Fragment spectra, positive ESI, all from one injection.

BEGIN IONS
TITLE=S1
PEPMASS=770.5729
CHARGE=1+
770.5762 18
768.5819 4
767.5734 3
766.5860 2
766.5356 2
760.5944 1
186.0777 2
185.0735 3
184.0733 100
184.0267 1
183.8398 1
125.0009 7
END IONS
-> The ion is best explained as C43H81NO8P+. Observed at 9.7 min.
Peaks: 184.0733 = C5H15NO4P+ | 770.5762 = C43H81NO8P+ (precursor)

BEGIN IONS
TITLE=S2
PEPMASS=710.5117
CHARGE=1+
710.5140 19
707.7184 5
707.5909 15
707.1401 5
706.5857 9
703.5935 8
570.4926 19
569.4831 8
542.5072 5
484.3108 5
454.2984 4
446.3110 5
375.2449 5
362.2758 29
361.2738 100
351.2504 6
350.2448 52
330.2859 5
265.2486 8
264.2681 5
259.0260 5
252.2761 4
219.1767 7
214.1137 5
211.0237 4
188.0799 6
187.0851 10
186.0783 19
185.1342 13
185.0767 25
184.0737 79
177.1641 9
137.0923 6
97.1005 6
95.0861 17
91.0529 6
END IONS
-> [M+H]+ of PC O-32:5, C40H72NO7P (rule-based lipid annotation). Observed at 12.6 min.
Peaks: 95.0861 = C7H11+ | 97.1005 = C7H13+ | 177.1641 = C13H21+ | 184.0737 = C5H15NO4P+ | 264.2681 = C18H34N+ | 350.2448 = C17H37NO4P+ | 361.2738 = C23H37O3+ | 710.5140 = C40H73NO7P+ (precursor)

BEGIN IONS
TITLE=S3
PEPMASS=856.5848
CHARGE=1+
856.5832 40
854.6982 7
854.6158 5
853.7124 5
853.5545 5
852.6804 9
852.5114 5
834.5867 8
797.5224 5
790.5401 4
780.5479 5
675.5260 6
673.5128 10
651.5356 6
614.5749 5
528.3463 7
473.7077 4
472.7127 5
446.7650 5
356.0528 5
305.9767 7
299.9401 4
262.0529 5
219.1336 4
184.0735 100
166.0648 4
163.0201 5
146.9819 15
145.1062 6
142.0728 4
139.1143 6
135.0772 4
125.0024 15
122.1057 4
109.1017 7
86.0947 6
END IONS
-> Composition C48H84NNaO8P+; not identified further. Likely class: Glycerophospholipids. This ion alone may not settle the call. Observed at 13.1 min.
Peaks: 109.1017 = C8H13+ | 135.0772 = C7H12NaO+ | 146.9819 = C2H5NaO4P+ | 166.0648 = C12H8N+ | 305.9767 = C10H6NNaO7P+ | 651.5356 = C43H71O4+ | 673.5128 = C36H75NaO7P+ | 780.5479 = C42H80NNaO8P+ (loss of C6H4) | 790.5401 = C45H77NO8P+ (loss of C3H7Na) | 856.5832 = C48H84NNaO8P+ (precursor)

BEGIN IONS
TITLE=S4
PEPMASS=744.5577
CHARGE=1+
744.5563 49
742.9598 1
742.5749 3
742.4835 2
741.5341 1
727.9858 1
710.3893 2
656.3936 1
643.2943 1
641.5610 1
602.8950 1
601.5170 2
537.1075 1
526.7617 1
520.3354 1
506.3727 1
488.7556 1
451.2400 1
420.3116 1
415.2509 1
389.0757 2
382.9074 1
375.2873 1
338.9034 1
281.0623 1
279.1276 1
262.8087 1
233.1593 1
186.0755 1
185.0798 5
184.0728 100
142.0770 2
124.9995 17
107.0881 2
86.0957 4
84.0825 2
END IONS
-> C41H79NO8P+; most likely C41H78NO8P as [M+H]+. No structure assigned. Likely class: Glycerophospholipids. Observed at 8.7 min.
Peaks: 124.9995 = C2H6O4P+ | 184.0728 = C5H15NO4P+ | 185.0798 = C9H13O4+ | 744.5563 = C41H79NO8P+ (precursor)

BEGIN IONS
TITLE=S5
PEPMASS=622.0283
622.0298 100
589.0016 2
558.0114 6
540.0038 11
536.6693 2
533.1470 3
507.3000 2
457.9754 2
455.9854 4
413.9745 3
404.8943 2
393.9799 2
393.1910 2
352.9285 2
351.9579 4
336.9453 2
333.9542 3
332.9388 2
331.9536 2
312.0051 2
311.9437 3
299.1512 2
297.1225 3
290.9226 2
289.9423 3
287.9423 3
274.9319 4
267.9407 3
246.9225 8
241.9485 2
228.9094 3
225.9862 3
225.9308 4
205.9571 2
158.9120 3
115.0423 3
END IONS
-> No annotation. Observed at 6.3 min.

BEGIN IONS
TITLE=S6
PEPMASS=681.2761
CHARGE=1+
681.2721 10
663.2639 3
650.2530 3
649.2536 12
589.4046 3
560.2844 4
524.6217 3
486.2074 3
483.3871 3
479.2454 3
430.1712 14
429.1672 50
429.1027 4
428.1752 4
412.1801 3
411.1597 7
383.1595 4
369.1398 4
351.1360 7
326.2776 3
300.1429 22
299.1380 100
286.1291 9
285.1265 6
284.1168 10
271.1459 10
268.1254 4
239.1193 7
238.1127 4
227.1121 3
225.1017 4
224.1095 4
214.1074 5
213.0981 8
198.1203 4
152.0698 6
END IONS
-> C33H36F3N8O5+ fits the precursor and fragments; [M+H]+ of C33H35F3N8O5. Structure not assigned. Observed at 5.0 min.
Peaks: 286.1291 = C14H16N5O2+ | 681.2721 = C33H36F3N8O5+ (precursor)

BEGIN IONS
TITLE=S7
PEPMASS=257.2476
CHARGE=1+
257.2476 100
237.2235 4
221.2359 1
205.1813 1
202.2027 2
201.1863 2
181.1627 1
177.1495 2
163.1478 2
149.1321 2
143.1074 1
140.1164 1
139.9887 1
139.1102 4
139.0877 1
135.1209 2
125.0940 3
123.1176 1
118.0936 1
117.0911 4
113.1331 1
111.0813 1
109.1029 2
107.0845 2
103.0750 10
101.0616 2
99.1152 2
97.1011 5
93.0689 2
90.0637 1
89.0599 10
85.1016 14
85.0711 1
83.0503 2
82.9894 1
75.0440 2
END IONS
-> Composition C16H33O2+; not identified further. Likely class: Fatty Acyls. Observed at 10.1 min.
Chance of each structure for C16H32O2 [M+H]+: Methyl pentadecanoate, CCCCCCCCCCCCCCC(=O)OC (0.25) | Tetradecyl acetate, CCCCCCCCCCCCCCOC(C)=O (0.06) | Ethyl myristate, CCCCCCCCCCCCCC(=O)OCC (0.04) | 9,13-dimethyltetradecanoic acid, CC(C)CCCC(C)CCCCCCCC(=O)O (0.03) | other (0.62)
Peaks: 75.0440 = C3H7O2+ | 85.1016 = C6H13+ | 93.0689 = C7H9+ | 97.1011 = C7H13+ | 103.0750 = C5H11O2+ | 107.0845 = C8H11+ | 111.0813 = C7H11O+ | 113.1331 = C8H17+ | 117.0911 = C6H13O2+ | 123.1176 = C9H15+ | 143.1074 = C8H15O2+ | 257.2476 = C16H33O2+ (precursor)

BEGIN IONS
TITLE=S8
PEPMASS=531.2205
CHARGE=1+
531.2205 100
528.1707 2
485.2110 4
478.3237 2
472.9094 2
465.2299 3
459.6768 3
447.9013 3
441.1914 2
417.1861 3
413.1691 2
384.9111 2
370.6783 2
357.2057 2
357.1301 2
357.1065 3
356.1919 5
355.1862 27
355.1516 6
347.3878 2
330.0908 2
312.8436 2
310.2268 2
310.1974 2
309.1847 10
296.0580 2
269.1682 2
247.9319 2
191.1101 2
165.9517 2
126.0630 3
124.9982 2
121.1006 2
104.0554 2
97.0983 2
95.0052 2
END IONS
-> Composition C26H36NaO10+; not identified further. Observed at 5.8 min.
Peaks: 121.1006 = C9H13+ | 309.1847 = C21H25O2+ | 355.1516 = C19H24NaO5+ | 355.1862 = C20H28NaO4+ | 357.1301 = C18H22NaO6+ | 357.2057 = C22H29O4+ | 441.1914 = C25H29O7+ (loss of CH7NaO3) | 531.2205 = C26H36NaO10+ (precursor)

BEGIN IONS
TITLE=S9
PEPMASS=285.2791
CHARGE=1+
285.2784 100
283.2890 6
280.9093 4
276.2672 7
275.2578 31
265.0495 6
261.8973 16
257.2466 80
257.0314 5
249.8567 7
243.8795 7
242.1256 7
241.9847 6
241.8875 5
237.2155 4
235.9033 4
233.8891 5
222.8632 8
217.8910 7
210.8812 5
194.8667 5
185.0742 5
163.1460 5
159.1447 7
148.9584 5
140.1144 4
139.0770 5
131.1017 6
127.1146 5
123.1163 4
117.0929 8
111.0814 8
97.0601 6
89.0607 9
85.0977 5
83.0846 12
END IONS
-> Composition C18H37O2+; not identified further. Likely class: Fatty Acyls. Observed at 12.0 min.
Chance of each structure for C18H36O2 [M+H]+: stearic acid, CCCCCCCCCCCCCCCCCC(=O)O (0.26) | ethyl hexadecanoate, CCCCCCCCCCCCCCCC(=O)OCC (0.13) | other (0.61)
Peaks: 83.0846 = C6H11+ | 123.1163 = C9H15+ | 257.2466 = C16H33O2+ (loss of C2H4) | 285.2784 = C18H37O2+ (precursor)

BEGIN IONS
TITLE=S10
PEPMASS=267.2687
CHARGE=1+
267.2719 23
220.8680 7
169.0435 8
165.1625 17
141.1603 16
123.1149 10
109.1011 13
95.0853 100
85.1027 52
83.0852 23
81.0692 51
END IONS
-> Composition C18H35O+; not identified further. Observed at 11.1 min.
Chance of each structure for C18H36O2 [M+H-H2O]+: stearic acid, CCCCCCCCCCCCCCCCCC(=O)O (0.10) | other (0.90)
Peaks: 81.0692 = C6H9+ | 83.0852 = C6H11+ | 95.0853 = C7H11+ | 109.1011 = C8H13+

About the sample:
Organism: Homo sapiens
Acquired on: maXis 4G
Preparation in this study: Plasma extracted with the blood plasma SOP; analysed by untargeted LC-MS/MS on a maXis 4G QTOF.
Material: blood plasma
Clinical group: liver cirrhosis
Title: Nobel twin study blood plasma
Accession: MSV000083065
